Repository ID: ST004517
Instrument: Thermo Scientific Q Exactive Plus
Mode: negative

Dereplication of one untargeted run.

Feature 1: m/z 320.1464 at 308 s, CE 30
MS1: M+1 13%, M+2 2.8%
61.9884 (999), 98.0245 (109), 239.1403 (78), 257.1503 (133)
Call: Tentative composition C12H22N3O7-.
Assigned peaks: 98.0245 C4H4NO2-

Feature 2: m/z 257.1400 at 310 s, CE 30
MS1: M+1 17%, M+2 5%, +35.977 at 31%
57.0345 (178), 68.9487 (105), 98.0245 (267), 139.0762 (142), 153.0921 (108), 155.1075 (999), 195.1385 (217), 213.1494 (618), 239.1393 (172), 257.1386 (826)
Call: C13H21O5-; most likely C13H22O5 as [M-H]-. No structure assigned.
Assigned peaks: 57.0345 C3H5O-; 139.0762 C8H11O2-; 153.0921 C9H13O2-; 155.1075 C9H15O2-; 195.1385 C12H19O2- (loss of CH2O3); 213.1494 C12H21O3- (loss of CO2); 257.1386 precursor

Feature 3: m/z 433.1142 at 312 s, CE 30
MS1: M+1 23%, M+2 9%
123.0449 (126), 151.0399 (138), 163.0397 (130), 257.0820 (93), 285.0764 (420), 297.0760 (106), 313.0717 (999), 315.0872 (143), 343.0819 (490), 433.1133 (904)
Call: C21H21O10-; most likely C21H22O10 as [M-H]-. No structure assigned.
Assigned peaks: 123.0449 C7H7O2-; 151.0399 C8H7O3-; 163.0397 C9H7O3-; 257.0820 C15H13O4-; 285.0764 C16H13O5-; 297.0760 C17H13O5-; 313.0717 C17H13O6-; 315.0872 C17H15O6-; 343.0819 C18H15O7- (loss of C3H6O3); 433.1133 precursor

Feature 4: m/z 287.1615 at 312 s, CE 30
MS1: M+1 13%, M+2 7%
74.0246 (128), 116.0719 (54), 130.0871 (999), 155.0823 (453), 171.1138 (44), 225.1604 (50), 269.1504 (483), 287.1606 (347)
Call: C13H23N2O5-; most likely C13H24N2O5 as [M-H]-. No structure assigned. Class: Carboxylic acids and derivatives.
Assigned peaks: 74.0246 C2H4NO2-; 116.0719 C5H10NO2-; 130.0871 C6H12NO2-; 155.0823 C7H11N2O2-; 171.1138 C8H15N2O2-; 225.1604 C12H21N2O2- (loss of CH2O3); 269.1504 C13H21N2O4- (loss of H2O); 287.1606 precursor

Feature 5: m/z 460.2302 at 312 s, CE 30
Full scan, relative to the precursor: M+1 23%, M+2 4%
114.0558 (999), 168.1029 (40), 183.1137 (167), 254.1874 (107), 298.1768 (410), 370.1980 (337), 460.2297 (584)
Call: C20H34N3O9-; most likely C20H35N3O9 as [M-H]-. No structure assigned. Class: Carboxylic acids and derivatives.
Possible structures for C20H35N3O9 [M-H]- (probability): CC(C)CC(NCC(=O)C(O)C(O)C(O)CO)C(=O)NC(C)C(=O)N1CCCC1C(=O)O (in silico) (4%); CCC(C)C(NCC(=O)C(O)C(O)C(O)CO)C(=O)NC(C)C(=O)N1CCCC1C(=O)O (in silico) (4%); CCC(C)C(NC(=O)C(C)NCC(=O)C(O)C(O)C(O)CO)C(=O)N1CCCC1C(=O)O (in silico) (4%); CC(C)CC(NC(=O)C(C)NCC(=O)C(O)C(O)C(O)CO)C(=O)N1CCCC1C(=O)O (in silico) (3%); none of these (85%)
Assigned peaks: 114.0558 C5H8NO2-; 168.1029 C9H14NO2-; 183.1137 C9H15N2O2-; 254.1874 C13H24N3O2-; 298.1768 C14H24N3O4-; 370.1980 C17H28N3O6- (loss of C3H6O3); 460.2297 precursor

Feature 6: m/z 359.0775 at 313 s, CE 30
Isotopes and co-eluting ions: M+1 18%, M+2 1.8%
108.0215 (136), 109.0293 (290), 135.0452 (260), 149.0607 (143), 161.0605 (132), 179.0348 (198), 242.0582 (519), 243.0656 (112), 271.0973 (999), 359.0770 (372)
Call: C18H15O8-; most likely C18H16O8 as [M-H]-. No structure assigned. Class: Stilbenes.
Possible structures for C18H16O8 [M-H]- (probability): O=C(O)C1C(C(=O)O)C(c2ccc(O)c(O)c2)C1c1ccc(O)c(O)c1 (in silico) (16%); O=C(O)C1C(c2ccc(O)c(O)c2)C(C(=O)O)C1c1ccc(O)c(O)c1 (9%); none of these (75%)
Assigned peaks: 108.0215 C6H4O2-•; 109.0293 C6H5O2-; 135.0452 C8H7O2-; 149.0607 C9H9O2-; 161.0605 C10H9O2-; 179.0348 C9H7O4-; 242.0582 C14H10O4-•; 243.0656 C14H11O4-; 271.0973 C16H15O4- (loss of C2O4); 359.0770 precursor

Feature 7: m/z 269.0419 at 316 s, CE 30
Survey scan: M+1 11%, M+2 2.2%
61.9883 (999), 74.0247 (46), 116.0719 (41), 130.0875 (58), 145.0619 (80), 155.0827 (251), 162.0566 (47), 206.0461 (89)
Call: Ion formula C10H9N2O7-; adduct and structure open.
Assigned peaks: 74.0247 C2H4NO2-; 162.0566 C9H8NO2-

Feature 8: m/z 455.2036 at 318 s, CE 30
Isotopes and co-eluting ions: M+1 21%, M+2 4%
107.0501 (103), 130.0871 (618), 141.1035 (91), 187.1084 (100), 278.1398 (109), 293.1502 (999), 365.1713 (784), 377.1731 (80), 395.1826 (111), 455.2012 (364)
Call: Ion formula C21H31N2O9-; adduct and structure open. Class: Carboxylic acids and derivatives.
Assigned peaks: 107.0501 C7H7O-; 130.0871 C6H12NO2-; 141.1035 C7H13N2O-; 187.1084 C8H15N2O3-; 278.1398 C15H20NO4-; 293.1502 C15H21N2O4-; 365.1713 C18H25N2O6- (loss of C3H6O3); 395.1826 C19H27N2O7- (loss of C2H4O2); 455.2012 precursor

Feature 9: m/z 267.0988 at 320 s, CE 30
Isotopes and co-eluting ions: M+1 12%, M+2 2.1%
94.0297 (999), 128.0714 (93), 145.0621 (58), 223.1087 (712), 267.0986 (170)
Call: C12H15N2O5-; most likely C12H16N2O5 as [M-H]-. No structure assigned. Class: Carboxylic acids and derivatives.
Possible structures for C12H16N2O5 [M-H]- (probability): NC(CCCCn1cc(C(=O)O)ccc1=O)C(=O)O (18%); NC(CCCCn1c(C=O)ccc1C(=O)O)C(=O)O (in silico) (15%); none of these (67%)
Assigned peaks: 94.0297 C5H4NO-; 128.0714 C6H10NO2-; 145.0621 C5H9N2O3-; 223.1087 C11H15N2O3- (loss of CO2); 267.0986 precursor

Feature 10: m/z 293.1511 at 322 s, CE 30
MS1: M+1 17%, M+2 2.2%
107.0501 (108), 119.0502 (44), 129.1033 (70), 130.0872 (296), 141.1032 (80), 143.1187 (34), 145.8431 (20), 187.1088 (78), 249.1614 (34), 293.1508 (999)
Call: Ion formula C15H21N2O4-; adduct and structure open. Class: Carboxylic acids and derivatives.
Assigned peaks: 107.0501 C7H7O-; 119.0502 C8H7O-; 129.1033 C6H13N2O-; 130.0872 C6H12NO2-; 141.1032 C7H13N2O-; 143.1187 C7H15N2O-; 187.1088 C8H15N2O3-; 249.1614 C14H21N2O2- (loss of CO2); 293.1508 precursor

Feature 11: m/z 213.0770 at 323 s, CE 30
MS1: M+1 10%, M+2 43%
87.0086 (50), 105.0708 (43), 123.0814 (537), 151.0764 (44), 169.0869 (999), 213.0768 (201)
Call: C10H13O5-; most likely C10H14O5 as [M-H]-. No structure assigned.
Possible structures for C10H14O5 [M-H]- (probability): C=C(CC(=CC)C(=O)O)C(C)(O)C(=O)O (30%); none of these (70%)
Assigned peaks: 87.0086 C3H3O3-; 105.0708 C8H9-; 123.0814 C8H11O- (loss of C2H2O4); 151.0764 C9H11O2- (loss of CH2O3); 169.0869 C9H13O3- (loss of CO2); 213.0768 precursor

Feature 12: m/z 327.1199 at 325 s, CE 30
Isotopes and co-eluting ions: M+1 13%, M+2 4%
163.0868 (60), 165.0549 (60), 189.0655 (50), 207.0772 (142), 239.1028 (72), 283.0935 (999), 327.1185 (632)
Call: C14H19N2O7-; most likely C14H20N2O7 as [M-H]-. No structure assigned. Class: Carboxylic acids and derivatives.
Possible structures for C14H20N2O7 [M-H]- (probability): COC1=C(NC(C(=O)O)C(C)O)CC(CO)=CC1=NCC(=O)O (23%); none of these (77%)
Assigned peaks: 163.0868 C9H11N2O-; 165.0549 C9H9O3-; 207.0772 C10H11N2O3-; 239.1028 C11H15N2O4- (loss of C3H4O3); 283.0935 C12H15N2O6- (loss of C2H4O); 327.1185 precursor

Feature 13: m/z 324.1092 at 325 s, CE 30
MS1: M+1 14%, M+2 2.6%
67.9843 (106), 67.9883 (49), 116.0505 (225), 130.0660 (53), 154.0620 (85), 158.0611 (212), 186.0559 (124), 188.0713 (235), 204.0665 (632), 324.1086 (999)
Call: C15H18NO7-; most likely C15H19NO7 as [M-H]-. No structure assigned.
Possible structures for C15H19NO7 [M-H]- (probability): O=C(O)C(O)(Cc1c[nH]c2ccccc12)C(O)C(O)C(O)CO (in silico) (12%); none of these (88%)
Assigned peaks: 116.0505 C8H6N-; 130.0660 C9H8N-; 158.0611 C10H8NO-; 186.0559 C11H8NO2-; 188.0713 C11H10NO2-; 204.0665 C11H10NO3-; 324.1086 precursor

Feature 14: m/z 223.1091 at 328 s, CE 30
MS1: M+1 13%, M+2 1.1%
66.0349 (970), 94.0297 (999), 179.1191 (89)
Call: C11H15N2O3-; most likely C11H16N2O3 as [M-H]-. No structure assigned.
Possible structures for C11H16N2O3 [M-H]- (probability): 2-amino-6-(2-formylpyrrol-1-yl)hexanoic acid, NC(CCCCn1cccc1C=O)C(=O)O (11%); none of these (89%)
Assigned peaks: 66.0349 C4H4N-; 94.0297 C5H4NO-; 179.1191 C10H15N2O- (loss of CO2)

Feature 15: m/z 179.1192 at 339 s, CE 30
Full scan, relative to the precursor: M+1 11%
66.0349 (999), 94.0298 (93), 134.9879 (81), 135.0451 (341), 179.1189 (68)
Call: C10H15N2O-; most likely C10H16N2O as [M-H]-. No structure assigned.
Assigned peaks: 66.0349 C4H4N-; 94.0298 C5H4NO- (loss of C5H11N); 179.1189 precursor

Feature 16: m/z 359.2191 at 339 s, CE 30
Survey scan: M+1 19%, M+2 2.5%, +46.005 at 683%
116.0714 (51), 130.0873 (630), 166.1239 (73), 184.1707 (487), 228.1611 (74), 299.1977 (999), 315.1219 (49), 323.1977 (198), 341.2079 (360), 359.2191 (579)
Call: Ion formula C17H31N2O6-; adduct and structure open. Class: Carboxylic acids and derivatives.
Assigned peaks: 116.0714 C5H10NO2-; 130.0873 C6H12NO2-; 166.1239 C10H16NO-; 184.1707 C11H22NO-; 228.1611 C12H22NO3-; 299.1977 C15H27N2O4- (loss of C2H4O2); 323.1977 C17H27N2O4- (loss of 2 H2O); 341.2079 C17H29N2O5- (loss of H2O); 359.2191 precursor

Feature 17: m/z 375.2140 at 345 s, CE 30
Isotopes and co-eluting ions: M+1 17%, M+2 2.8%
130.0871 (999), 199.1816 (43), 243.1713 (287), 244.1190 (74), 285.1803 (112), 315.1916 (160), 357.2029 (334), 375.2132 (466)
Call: Ion formula C17H31N2O7-; adduct and structure open. Class: Carboxylic acids and derivatives.
Assigned peaks: 130.0871 C6H12NO2-; 199.1816 C11H23N2O-; 243.1713 C12H23N2O3-; 244.1190 C11H18NO5-; 315.1916 C15H27N2O5- (loss of C2H4O2); 357.2029 C17H29N2O6- (loss of H2O); 375.2132 precursor

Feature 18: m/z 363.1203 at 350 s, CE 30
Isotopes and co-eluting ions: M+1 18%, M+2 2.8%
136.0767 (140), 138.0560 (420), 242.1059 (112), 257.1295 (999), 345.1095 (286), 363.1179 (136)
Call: Tentative composition C17H19N2O7-.
Assigned peaks: 136.0767 C8H10NO-; 138.0560 C7H8NO2-; 242.1059 C14H14N2O2-•; 257.1295 C15H17N2O2-; 345.1095 C17H17N2O6- (loss of H2O); 363.1179 precursor

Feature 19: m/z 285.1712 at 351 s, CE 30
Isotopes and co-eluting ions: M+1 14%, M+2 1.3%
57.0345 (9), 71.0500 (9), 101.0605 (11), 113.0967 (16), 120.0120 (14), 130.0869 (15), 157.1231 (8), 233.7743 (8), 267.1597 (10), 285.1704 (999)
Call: Ion formula C15H25O5-; adduct and structure open.
Possible structures for C15H26O5 [M-H]- (probability): CC(C)CC(=O)C1(O)OC2C(CCC(C)(O)C2O)C1C (34%); 2-(3-ethoxy-2-oxopropyl)-8-oxodecanoic acid, CCOCC(=O)CC(CCCCCC(=O)CC)C(=O)O (5%); none of these (61%)
Assigned peaks: 57.0345 C3H5O-; 71.0500 C4H7O-; 101.0605 C5H9O2-; 113.0967 C7H13O-; 157.1231 C9H17O2-; 267.1597 C15H23O4- (loss of H2O); 285.1704 precursor

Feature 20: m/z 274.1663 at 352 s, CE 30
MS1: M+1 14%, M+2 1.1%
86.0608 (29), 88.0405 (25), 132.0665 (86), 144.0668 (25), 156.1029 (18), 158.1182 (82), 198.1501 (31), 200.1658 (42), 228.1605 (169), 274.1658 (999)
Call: Ion formula C13H24NO5-; adduct and structure open.
Assigned peaks: 86.0608 C4H8NO-; 88.0405 C3H6NO2-; 132.0665 C5H10NO3-; 144.0668 C6H10NO3-; 156.1029 C8H14NO2-; 158.1182 C8H16NO2-; 198.1501 C11H20NO2- (loss of C2H4O3); 200.1658 C11H22NO2- (loss of C2H2O3); 228.1605 C12H22NO3- (loss of CH2O2); 274.1658 precursor

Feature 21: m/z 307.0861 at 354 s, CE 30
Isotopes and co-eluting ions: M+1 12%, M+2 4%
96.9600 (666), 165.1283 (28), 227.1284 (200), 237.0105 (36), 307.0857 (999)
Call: C12H19O7S-; most likely C12H20O7S as [M-H]-. No structure assigned.
Assigned peaks: 96.9600 HO4S-; 165.1283 C11H17O-; 227.1284 C12H19O4- (loss of SO3); 307.0857 precursor

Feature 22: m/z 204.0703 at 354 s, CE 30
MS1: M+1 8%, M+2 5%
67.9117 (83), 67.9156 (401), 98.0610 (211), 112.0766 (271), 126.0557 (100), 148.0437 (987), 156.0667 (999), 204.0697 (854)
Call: Ion formula C8H14NO3S-; adduct and structure open. Class: Carboxylic acids and derivatives.
Assigned peaks: 98.0610 C5H8NO-; 112.0766 C6H10NO- (loss of C2H4O2S); 126.0557 C6H8NO2- (loss of C2H6OS); 148.0437 C5H10NO2S- (loss of C3H4O); 156.0667 C7H10NO3- (loss of CH4S); 204.0697 precursor

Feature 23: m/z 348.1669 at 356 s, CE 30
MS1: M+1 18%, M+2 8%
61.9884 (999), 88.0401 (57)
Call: Ion formula C15H26NO8-; adduct and structure open.
Assigned peaks: 88.0401 C3H6NO2-

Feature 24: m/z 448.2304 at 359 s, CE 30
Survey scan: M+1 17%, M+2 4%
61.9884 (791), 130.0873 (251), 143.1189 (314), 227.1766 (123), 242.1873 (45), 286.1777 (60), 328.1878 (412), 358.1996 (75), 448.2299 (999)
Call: Ion formula C19H34N3O9-; adduct and structure open. Class: Carboxylic acids and derivatives.
Assigned peaks: 130.0873 C6H12NO2-; 143.1189 C7H15N2O-; 227.1766 C12H23N2O2-; 242.1873 C12H24N3O2-; 286.1777 C13H24N3O4-; 328.1878 C15H26N3O5-; 448.2299 precursor

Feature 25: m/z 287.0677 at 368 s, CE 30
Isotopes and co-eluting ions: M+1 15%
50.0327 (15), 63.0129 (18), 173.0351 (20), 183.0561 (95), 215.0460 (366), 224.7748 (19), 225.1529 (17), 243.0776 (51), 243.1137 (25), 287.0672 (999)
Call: Tentative composition C14H11N2O5-.
Assigned peaks: 173.0351 C9H5N2O2-; 183.0561 C11H7N2O-; 215.0460 C11H7N2O3- (loss of C3H4O2); 243.0776 C13H11N2O3- (loss of CO2); 287.0672 precursor

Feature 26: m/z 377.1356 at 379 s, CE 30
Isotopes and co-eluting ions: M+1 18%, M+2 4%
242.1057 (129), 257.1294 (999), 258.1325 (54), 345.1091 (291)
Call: Tentative composition C18H21N2O7-.
Assigned peaks: 242.1057 C14H14N2O2-•; 257.1294 C15H17N2O2-; 345.1091 C17H17N2O6- (loss of CH4O)

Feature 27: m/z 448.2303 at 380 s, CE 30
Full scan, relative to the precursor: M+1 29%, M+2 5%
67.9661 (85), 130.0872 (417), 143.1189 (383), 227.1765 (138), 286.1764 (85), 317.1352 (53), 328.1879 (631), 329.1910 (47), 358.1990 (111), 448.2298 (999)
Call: C19H34N3O9-; most likely C19H35N3O9 as [M-H]-. No structure assigned. Class: Carboxylic acids and derivatives.
Assigned peaks: 130.0872 C6H12NO2-; 143.1189 C7H15N2O-; 227.1765 C12H23N2O2-; 286.1764 C13H24N3O4-; 317.1352 C13H21N2O7-; 328.1879 C15H26N3O5-; 358.1990 C16H28N3O6- (loss of C3H6O3); 448.2298 precursor

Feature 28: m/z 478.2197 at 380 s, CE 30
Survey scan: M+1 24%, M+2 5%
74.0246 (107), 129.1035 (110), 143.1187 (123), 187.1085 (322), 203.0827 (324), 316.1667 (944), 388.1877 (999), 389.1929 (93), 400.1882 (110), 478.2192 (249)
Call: C23H32N3O8-; most likely C23H33N3O8 as [M-H]-. No structure assigned. Class: Carboxylic acids and derivatives.
Assigned peaks: 74.0246 C2H4NO2-; 129.1035 C6H13N2O-; 143.1187 C7H15N2O-; 187.1085 C8H15N2O3-; 203.0827 C11H11N2O2-; 316.1667 C17H22N3O3-; 388.1877 C20H26N3O5- (loss of C3H6O3); 400.1882 C21H26N3O5- (loss of C2H6O3); 478.2192 precursor

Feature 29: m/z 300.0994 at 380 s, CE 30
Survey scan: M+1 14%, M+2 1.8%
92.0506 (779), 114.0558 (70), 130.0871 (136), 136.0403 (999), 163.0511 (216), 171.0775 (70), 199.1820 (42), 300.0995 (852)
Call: Ion formula C15H14N3O4-; adduct and structure open.
Assigned peaks: 92.0506 C6H6N-; 114.0558 C5H8NO2-; 136.0403 C7H6NO2-; 163.0511 C8H7N2O2-; 300.0995 precursor

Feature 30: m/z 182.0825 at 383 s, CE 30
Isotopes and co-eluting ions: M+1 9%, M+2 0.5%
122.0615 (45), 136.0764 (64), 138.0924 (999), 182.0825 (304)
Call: Ion formula C9H12NO3-; adduct and structure open.
Assigned peaks: 122.0615 C7H8NO- (loss of C2H4O2); 136.0764 C8H10NO- (loss of CH2O2); 138.0924 C8H12NO- (loss of CO2); 182.0825 precursor

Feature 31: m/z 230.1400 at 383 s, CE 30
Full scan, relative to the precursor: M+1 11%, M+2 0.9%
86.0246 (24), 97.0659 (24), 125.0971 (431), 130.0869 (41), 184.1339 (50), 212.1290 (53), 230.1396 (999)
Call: Ion formula C11H20NO4-; adduct and structure open.
Assigned peaks: 86.0246 C3H4NO2-; 97.0659 C6H9O-; 125.0971 C8H13O-; 130.0869 C6H12NO2-; 184.1339 C10H18NO2- (loss of CH2O2); 212.1290 C11H18NO3- (loss of H2O); 230.1396 precursor

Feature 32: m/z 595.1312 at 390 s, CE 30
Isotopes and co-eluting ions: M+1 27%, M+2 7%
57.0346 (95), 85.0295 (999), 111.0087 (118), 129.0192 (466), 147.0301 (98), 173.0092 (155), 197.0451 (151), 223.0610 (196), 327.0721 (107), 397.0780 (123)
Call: C26H27O16-; most likely C26H28O16 as [M-H]-. No structure assigned. Class: Organooxygen compounds.
Possible structures for C26H28O16 [M-H]- (probability): COc1cc(C=CC(=O)OC(C(=O)O)C(O)C(O)C(OC(=O)c2cc(OC)c(O)c(OC)c2)C(=O)O)cc(OC)c1O (in silico) (12%); none of these (88%)
Assigned peaks: 57.0346 C3H5O-; 85.0295 C4H5O2-; 111.0087 C5H3O3-; 129.0192 C5H5O4-; 147.0301 C5H7O5-; 173.0092 C6H5O6-; 197.0451 C9H9O5-; 223.0610 C11H11O5-; 327.0721 C14H15O9-; 397.0780 C17H17O11-

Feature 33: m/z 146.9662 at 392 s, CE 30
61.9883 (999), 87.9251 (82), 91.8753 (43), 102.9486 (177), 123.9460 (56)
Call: No confident match or formula.

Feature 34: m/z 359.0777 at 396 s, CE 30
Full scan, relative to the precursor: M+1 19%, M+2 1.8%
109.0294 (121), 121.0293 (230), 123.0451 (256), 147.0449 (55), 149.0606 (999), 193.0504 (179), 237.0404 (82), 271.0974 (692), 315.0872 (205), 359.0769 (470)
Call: C18H15O8-; most likely C18H16O8 as [M-H]-. No structure assigned.
Assigned peaks: 109.0294 C6H5O2-; 121.0293 C7H5O2-; 123.0451 C7H7O2-; 147.0449 C9H7O2-; 149.0606 C9H9O2-; 193.0504 C10H9O4-; 237.0404 C11H9O6-; 271.0974 C16H15O4- (loss of C2O4); 315.0872 C17H15O6- (loss of CO2); 359.0769 precursor

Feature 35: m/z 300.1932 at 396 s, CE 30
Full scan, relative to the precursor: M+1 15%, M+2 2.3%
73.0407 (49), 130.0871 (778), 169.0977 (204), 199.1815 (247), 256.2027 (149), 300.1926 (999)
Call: Ion formula C14H26N3O4-; adduct and structure open.
Assigned peaks: 73.0407 C2H5N2O-; 130.0871 C6H12NO2-; 169.0977 C8H13N2O2-; 199.1815 C11H23N2O-; 256.2027 C13H26N3O2- (loss of CO2); 300.1926 precursor

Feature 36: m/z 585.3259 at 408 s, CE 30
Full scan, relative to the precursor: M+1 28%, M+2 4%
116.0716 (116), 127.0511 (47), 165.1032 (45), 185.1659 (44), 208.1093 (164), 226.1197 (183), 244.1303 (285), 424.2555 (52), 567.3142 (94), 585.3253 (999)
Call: C26H45N6O9-; most likely C26H46N6O9 as [M-H]-. No structure assigned. Class: Carboxylic acids and derivatives.
Assigned peaks: 116.0716 C5H10NO2-; 127.0511 C5H7N2O2-; 165.1032 C9H13N2O-; 185.1659 C10H21N2O-; 208.1093 C10H14N3O2-; 226.1197 C10H16N3O3-; 244.1303 C10H18N3O4-; 567.3142 C26H43N6O8- (loss of H2O); 585.3253 precursor

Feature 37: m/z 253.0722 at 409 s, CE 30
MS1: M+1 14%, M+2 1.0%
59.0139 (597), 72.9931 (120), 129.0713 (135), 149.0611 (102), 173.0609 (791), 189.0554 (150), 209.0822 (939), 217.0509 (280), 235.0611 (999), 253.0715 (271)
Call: C12H13O6-; most likely C12H14O6 as [M-H]-. No structure assigned. Class: Phenylpropanoic acids.
Assigned peaks: 59.0139 C2H3O2-; 72.9931 C2HO3-; 129.0713 C10H9-; 149.0611 C9H9O2-; 173.0609 C11H9O2- (loss of CH4O4); 189.0554 C11H9O3- (loss of CH2O2 + H2O); 209.0822 C11H13O4- (loss of CO2); 217.0509 C12H9O4- (loss of 2 H2O); 235.0611 C12H11O5- (loss of H2O); 253.0715 precursor

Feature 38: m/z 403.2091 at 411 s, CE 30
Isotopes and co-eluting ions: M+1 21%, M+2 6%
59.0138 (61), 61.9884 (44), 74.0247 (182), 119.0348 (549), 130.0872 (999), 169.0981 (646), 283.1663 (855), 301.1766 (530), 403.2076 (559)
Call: C18H31N2O8-; most likely C18H32N2O8 as [M-H]-. No structure assigned. Class: Carboxylic acids and derivatives.
Assigned peaks: 59.0138 C2H3O2-; 74.0247 C2H4NO2-; 119.0348 C4H7O4-; 130.0872 C6H12NO2-; 169.0981 C8H13N2O2-; 283.1663 C14H23N2O4-; 301.1766 C14H25N2O5-; 403.2076 precursor
